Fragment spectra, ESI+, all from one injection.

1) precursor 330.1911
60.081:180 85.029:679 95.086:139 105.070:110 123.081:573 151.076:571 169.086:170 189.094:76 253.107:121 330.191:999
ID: CAR 9:2;O2, C16H27NO6, [M+H]+; acylcarnitine by its class-specific fragments. It comes off at 110 s.
Assigned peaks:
330.191 C16H28NO6+ precursor
253.107 C13H17O5+ loss of C3H11NO
169.086 C9H13O3+ loss of C7H15NO3
151.076 C9H11O2+ loss of C7H17NO4
123.081 C8H11O+
105.070 C8H9+
95.086 C7H11+
85.029 C4H5O2+
60.081 C3H10N+

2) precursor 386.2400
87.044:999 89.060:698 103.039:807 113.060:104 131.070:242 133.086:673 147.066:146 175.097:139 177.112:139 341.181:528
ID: Likely formula C16H32O9 ([M+NH4]+, ion C16H36NO9+). Confidence 0.96. It comes off at 105 s.
Assigned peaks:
341.181 C14H29O9+ loss of C2H7N
177.112 C8H17O4+
175.097 C8H15O4+
147.066 C6H11O4+
133.086 C6H13O3+
131.070 C6H11O3+
113.060 C6H9O2+
103.039 C4H7O3+
89.060 C4H9O2+
87.044 C4H7O2+
Possible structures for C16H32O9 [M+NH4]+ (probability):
0.11 CCOC(=O)COCCOCCOCCOCCOCCOCCO
0.03 OCCOCCOCCOC=COCCOCCOCCOCCO (in silico)
0.86 not listed

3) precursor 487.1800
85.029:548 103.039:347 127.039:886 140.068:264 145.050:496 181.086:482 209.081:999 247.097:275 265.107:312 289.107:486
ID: The ion is C22H31O12+. Confidence 0.98. It comes off at 109 s.
Assigned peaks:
289.107 C16H17O5+ loss of C6H14O7
265.107 C14H17O5+
247.097 C14H15O4+
209.081 C11H13O4+
181.086 C10H13O3+
145.050 C6H9O4+
127.039 C6H7O3+
103.039 C4H7O3+
85.029 C4H5O2+

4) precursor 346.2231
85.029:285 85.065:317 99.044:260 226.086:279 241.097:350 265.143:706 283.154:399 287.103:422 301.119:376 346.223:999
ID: acylcarnitine; CAR 10:1;O2; C17H31NO6; [M+H]+. It comes off at 108 s.
Assigned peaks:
346.223 C17H32NO6+ precursor
283.154 C15H23O5+ loss of C2H9NO
265.143 C15H21O4+ loss of C2H11NO2
99.044 C5H7O2+
85.065 C5H9O+
85.029 C4H5O2+

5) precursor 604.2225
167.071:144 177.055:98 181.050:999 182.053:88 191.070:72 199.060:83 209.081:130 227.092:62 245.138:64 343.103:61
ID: Likely formula C26H34O15 ([M+NH4]+, ion C26H38NO15+). Likely class: Tannins. Confidence 0.99. It comes off at 111 s.
Assigned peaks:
343.103 C15H19O9+
245.138 C12H21O5+
227.092 C11H15O5+
209.081 C11H13O4+
199.060 C9H11O5+
191.070 C11H11O3+
181.050 C9H9O4+
177.055 C10H9O3+
167.071 C9H11O3+
Possible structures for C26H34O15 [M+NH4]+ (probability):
0.45 COc1cc(C(=O)OCC2OC(OC(CO)C(O)c3cc(OC)c(O)c(OC)c3)C(O)C(O)C2O)cc(OC)c1O
0.10 COc1cc(C(=O)OCC2OC(Oc3c(OC)cc(C(O)C(O)CO)cc3OC)C(O)C(O)C2O)cc(OC)c1O (in silico)
0.45 not listed

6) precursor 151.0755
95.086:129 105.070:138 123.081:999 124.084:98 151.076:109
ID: The ion is C9H11O2+. Confidence 1.00. It comes off at 106 s.
Assigned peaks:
151.076 C9H11O2+ precursor
123.081 C8H11O+ loss of CO
105.070 C8H9+ loss of CH2O2
95.086 C7H11+ loss of C2O2

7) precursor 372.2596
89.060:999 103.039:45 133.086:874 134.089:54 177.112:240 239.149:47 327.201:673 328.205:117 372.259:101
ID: Likely formula C16H34O8 ([M+NH4]+, ion C16H38NO8+). Likely class: Organooxygen compounds. Confidence 0.94. It comes off at 104 s.
Assigned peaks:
372.259 C16H38NO8+ precursor
327.201 C14H31O8+ loss of C2H7N
239.149 C10H23O6+ loss of C6H15NO2
177.112 C8H17O4+ loss of C8H21NO4
133.086 C6H13O3+
103.039 C4H7O3+
89.060 C4H9O2+
Possible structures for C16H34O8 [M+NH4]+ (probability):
0.20 CCOCCOCCOCCOCCOCCOCCOCCO
0.80 not listed

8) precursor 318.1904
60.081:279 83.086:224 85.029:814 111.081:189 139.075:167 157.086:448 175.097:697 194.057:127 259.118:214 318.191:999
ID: [M+H]+ of CAR 8:1;O2, C15H27NO6 (rule-based lipid annotation). It comes off at 104 s.
Assigned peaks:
318.191 C15H28NO6+ precursor
259.118 C12H19O6+ loss of C3H9N
175.097 C8H15O4+ loss of C7H13NO2
157.086 C8H13O3+ loss of C7H15NO3
139.075 C8H11O2+ loss of C7H17NO4
111.081 C7H11O+
85.029 C4H5O2+
83.086 C6H11+
60.081 C3H10N+

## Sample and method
Organism: Homo sapiens
Mass spectrometer: Q Exactive
Time: day 2
Material: feces
Extract: ethanol-water (9:1)
Method: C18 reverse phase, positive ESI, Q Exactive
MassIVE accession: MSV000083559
